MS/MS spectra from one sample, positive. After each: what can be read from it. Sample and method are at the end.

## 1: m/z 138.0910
138.092|100 C8H12NO+ (precursor)
136.073|4
123.067|14 C7H9NO+•
121.135|2
121.088|70 C8H11N+•
109.088|6
95.072|10
95.048|10
93.069|8 C7H9+ (loss of CH3NO)
69.093|1
69.070|15 C5H9+ (loss of C3H3NO)
43.018|5 C2H3O+ (loss of C6H9N)
Call: The ion is C8H12NO+. (p = 1.00).
Chance of each structure for C8H12NO [M]+: 1-hydroxy-3,4,5-trimethylpyridin-1-ium, Cc1c[n+](O)cc(C)c1C 10% | 1-hydroxy-2,4,6-trimethylpyridin-1-ium, Cc1cc(C)[n+](O)c(C)c1 7% | CCc1ccc(C)[n+](O)c1 (in silico) 5% | 1-hydroxy-2,3,6-trimethylpyridin-1-ium, Cc1ccc(C)[n+](O)c1C 4% | 1-hydroxy-2,3,4-trimethylpyridin-1-ium, Cc1cc[n+](O)c(C)c1C 4% | not listed 70%

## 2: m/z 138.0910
138.090|100 C8H12NO+ (precursor)
136.073|17
121.132|1
121.088|44 C8H11N+•
120.083|9
106.065|12 C7H8N+ (loss of CH4O)
95.072|9
93.068|9
82.102|1
82.072|8
68.058|12
Call: Ion C8H12NO+, likely [M+H]+ of C8H11NO; structure open. (p = 0.95).
Chance of each structure for C8H11NO [M+H]+: CC1=CC=C(C=NO)CC1 20% | CC1=CCC(C=NO)=CC1 10% | N-(2,4-dimethylphenyl)hydroxylamine, Cc1ccc(NO)c(C)c1 5% | not listed 65%

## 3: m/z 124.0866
124.086|72 C6H10N3+ (precursor)
107.060|21 C6H7N2+ (loss of NH3)
106.065|2
83.060|100 C4H7N2+ (loss of C2H3N)
56.049|14 C3H6N+ (loss of C3H4N2)
42.064|2
42.034|93 C2H4N+ (loss of C4H6N2)
Call: The ion is C6H10N3+. (p = 1.00).

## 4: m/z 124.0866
124.086|100 C6H10N3+ (precursor)
107.059|18
107.035|4
83.060|23 C4H7N2+ (loss of C2H3N)
66.035|7
43.029|11
42.067|1
42.034|70 C2H4N+ (loss of C4H6N2)
Call: The ion is C6H10N3+. (p = 1.00).

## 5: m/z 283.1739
205.156|5
197.836|1
178.085|3
177.084|2
176.880|2
133.084|7
123.082|8
89.103|1
89.059|52 C4H9O2+
67.054|9 C5H7+
45.034|100 C2H5O+
Call: [M+H]+ of C12H26O7: Hexaethylene glycol, OCCOCCOCCOCCOCCOCCO. Class: Organooxygen compounds. (p = 0.95).
Chance of each structure for C12H26O7 [M+H]+: Hexaethylene glycol, OCCOCCOCCOCCOCCOCCO 95% | not listed 5%

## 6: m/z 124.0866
124.087|73 C6H10N3+ (precursor)
107.062|12
84.045|6
83.059|23 C4H7N2+ (loss of C2H3N)
79.052|4
66.035|5 C4H4N+ (loss of C2H6N2)
42.035|100 C2H4N+ (loss of C4H6N2)
41.039|14 C3H5+ (loss of C3H5N3)
Call: The ion is C6H10N3+. (p = 0.98).

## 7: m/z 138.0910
138.091|100 C8H12NO+ (precursor)
123.066|5
121.089|45 C8H11N+•
120.119|1
120.081|16 C8H10N+ (loss of H2O)
110.138|1
110.098|27
110.039|7
96.112|1
96.082|13 C6H10N+ (loss of C2H2O)
95.092|1
95.073|11
94.065|22 C6H8N+ (loss of C2H4O)
58.065|5 C3H8N+ (loss of C5H4O)
43.018|4 C2H3O+ (loss of C6H9N)
Call: The ion is C8H12NO+. (p = 1.00).
Chance of each structure: 2,4,6-Trimethylpyridine 1-oxide, Cc1cc(C)[n+]([O-])c(C)c1 as [M+H]+ 8% | 1-hydroxy-2,4,5-trimethylpyridin-1-ium, Cc1cc(C)[n+](O)cc1C as [M]+ 4% | 1-hydroxy-2,3,6-trimethylpyridin-1-ium, Cc1ccc(C)[n+](O)c1C as [M]+ 4% | not listed 84%

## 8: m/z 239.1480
221.067|7
218.955|8
123.129|1
123.080|25 C8H11O+
105.067|6
89.060|45 C4H9O2+
57.034|19 C3H5O+
45.034|100 C2H5O+
43.018|14 C2H3O+
Call: Ion C10H23O6+, likely [M+H]+ of C10H22O6; structure open. (p = 0.96).
Chance of each structure for C10H22O6 [M+H]+: pentaethylene glycol, OCCOCCOCCOCCOCCO 50% | not listed 50%

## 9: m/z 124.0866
124.086|100 C6H10N3+ (precursor)
107.060|4 C6H7N2+ (loss of NH3)
106.064|6
96.041|6
83.060|68 C4H7N2+ (loss of C2H3N)
77.037|11
66.034|10 C4H4N+ (loss of C2H6N2)
42.034|45 C2H4N+ (loss of C4H6N2)
Call: The ion is C6H10N3+. (p = 1.00).

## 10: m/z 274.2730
274.274|100 C16H36NO2+ (precursor)
256.255|4
255.898|1
255.862|6
247.792|1
230.251|2
230.106|1
212.234|1
135.115|4
106.085|3
102.091|11 C5H12NO+
88.074|7
71.085|4 C5H11+
70.065|12 C4H8N+
69.069|6 C5H9+
57.070|13 C4H9+
45.046|4
Call: Ion C16H36NO2+, likely [M+H]+ of C16H35NO2; structure open. (p = 0.93).
Chance of each structure: Lauryldiethanolamine, CCCCCCCCCCCCN(CCO)CCO as [M+H]+ 39% | Palmitic acid, CCCCCCCCCCCCCCCC(=O)O as [M+NH4]+ 8% | not listed 53%

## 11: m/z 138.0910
138.091|100 C8H12NO+ (precursor)
123.062|2
121.138|2
121.090|89 C8H11N+•
120.079|7
110.094|6
110.024|5
97.072|5
96.079|8
94.063|4
91.052|4
79.054|22 C6H7+ (loss of C2H5NO)
68.050|10 C4H6N+ (loss of C4H6O)
67.054|2
53.039|17 C4H5+ (loss of C4H7NO)
43.019|7 C2H3O+ (loss of C6H9N)
Call: The ion is C8H12NO+. (p = 1.00).
Chance of each structure: 2,4,6-Trimethylpyridine 1-oxide, Cc1cc(C)[n+]([O-])c(C)c1 as [M+H]+ 11% | 1-hydroxy-3,4,5-trimethylpyridin-1-ium, Cc1c[n+](O)cc(C)c1C as [M]+ 10% | 1-hydroxy-2,3,6-trimethylpyridin-1-ium, Cc1ccc(C)[n+](O)c1C as [M]+ 9% | 1-hydroxy-2,3,4-trimethylpyridin-1-ium, Cc1cc[n+](O)c(C)c1C as [M]+ 5% | not listed 65%

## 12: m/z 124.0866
124.086|68 C6H10N3+ (precursor)
122.022|3
107.104|1
107.058|38
106.066|5
96.081|8
96.064|1
83.061|100 C4H7N2+ (loss of C2H3N)
42.058|2
42.034|94 C2H4N+ (loss of C4H6N2)
Call: The ion is C6H10N3+. (p = 1.00).

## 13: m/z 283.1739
266.099|4
177.087|54
162.837|4
151.142|4
121.101|4 C9H13+
93.068|4
89.092|2
89.060|70 C4H9O2+
85.100|14 C6H13+
84.975|1
84.956|7
45.034|100 C2H5O+
Call: [M+H]+ of C12H26O7: Hexaethylene glycol, OCCOCCOCCOCCOCCOCCO. Class: Organooxygen compounds. (p = 0.93).
Chance of each structure for C12H26O7 [M+H]+: Hexaethylene glycol, OCCOCCOCCOCCOCCOCCO 93% | not listed 7%

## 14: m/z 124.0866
124.086|100 C6H10N3+ (precursor)
107.061|16 C6H7N2+ (loss of NH3)
96.044|4
83.061|53 C4H7N2+ (loss of C2H3N)
79.034|3
66.034|7 C4H4N+ (loss of C2H6N2)
56.049|5 C3H6N+ (loss of C3H4N2)
43.028|5
42.034|68 C2H4N+ (loss of C4H6N2)
Call: The ion is C6H10N3+. (p = 1.00).

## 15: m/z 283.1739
249.148|11
236.857|2
192.868|2
170.925|11
133.087|24 C6H13O3+
126.973|6
95.048|27
89.059|53 C4H9O2+
73.064|27 C4H9O+
73.040|33
61.036|2
45.061|2
45.034|100 C2H5O+
43.047|2
43.018|39 C2H3O+
Call: Ion C12H27O7+, likely [M+H]+ of C12H26O7; structure open. (p = 0.91).
Chance of each structure for C12H26O7 [M+H]+: Hexaethylene glycol, OCCOCCOCCOCCOCCOCCO 39% | not listed 61%

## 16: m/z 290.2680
290.267|100 C16H36NO3+ (precursor)
273.158|2
243.248|7
242.248|64 C15H32NO+ (loss of CH4O2)
216.982|6
206.190|1
206.140|28
161.051|3
118.083|12
104.070|27 C4H10NO2+
88.077|24 C4H10NO+
86.096|23 C5H12N+
86.057|9
68.049|24 C4H6N+
67.055|21 C5H7+
58.065|17 C3H8N+
57.070|54 C4H9+
45.044|17
44.050|41 C2H6N+
41.040|23
Call: The ion is C16H36NO3+. (p = 0.91).
Chance of each structure: N,N-bis(2-hydroxyethyl)dodecan-1-amine oxide, CCCCCCCCCCCC[N+]([O-])(CCO)CCO as [M+H]+ 15% | hydroxyhexadecanoate, CCCCCCCCCCCCCCC(O)C(=O)O as [M+NH4]+ 4% | 16-hydroxypalmitic acid, O=C(O)CCCCCCCCCCCCCCCO as [M+NH4]+ 3% | not listed 78%

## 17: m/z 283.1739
176.885|1
170.926|6
140.917|4
133.080|3
109.101|5 C8H13+
107.084|9
89.060|55 C4H9O2+
80.049|12
74.046|4
45.060|2
45.034|100 C2H5O+
Call: [M+H]+ of C12H26O7: Hexaethylene glycol, OCCOCCOCCOCCOCCOCCO. Class: Organooxygen compounds. (p = 0.92).
Chance of each structure for C12H26O7 [M+H]+: Hexaethylene glycol, OCCOCCOCCOCCOCCOCCO 92% | not listed 8%

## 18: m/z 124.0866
124.086|97 C6H10N3+ (precursor)
107.056|13
106.066|3
96.054|12
84.045|2
83.950|1
83.060|100 C4H7N2+ (loss of C2H3N)
42.034|100 C2H4N+ (loss of C4H6N2)
Call: The ion is C6H10N3+. (p = 1.00).

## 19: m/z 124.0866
124.086|62 C6H10N3+ (precursor)
107.060|39 C6H7N2+ (loss of NH3)
106.063|5
96.087|2
96.054|23
83.061|87 C4H7N2+ (loss of C2H3N)
43.018|12
42.034|100 C2H4N+ (loss of C4H6N2)
Call: The ion is C6H10N3+. (p = 1.00).

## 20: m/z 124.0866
124.087|100 C6H10N3+ (precursor)
107.057|7
83.061|29 C4H7N2+ (loss of C2H3N)
80.059|4
79.078|1
79.054|11
67.054|1
66.034|31 C4H4N+ (loss of C2H6N2)
42.034|38 C2H4N+ (loss of C4H6N2)
Call: The ion is C6H10N3+. (p = 1.00).

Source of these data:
Sample origin: Homo sapiens
Mass spectrometer: 6545 Q-TOF LC/MS
Study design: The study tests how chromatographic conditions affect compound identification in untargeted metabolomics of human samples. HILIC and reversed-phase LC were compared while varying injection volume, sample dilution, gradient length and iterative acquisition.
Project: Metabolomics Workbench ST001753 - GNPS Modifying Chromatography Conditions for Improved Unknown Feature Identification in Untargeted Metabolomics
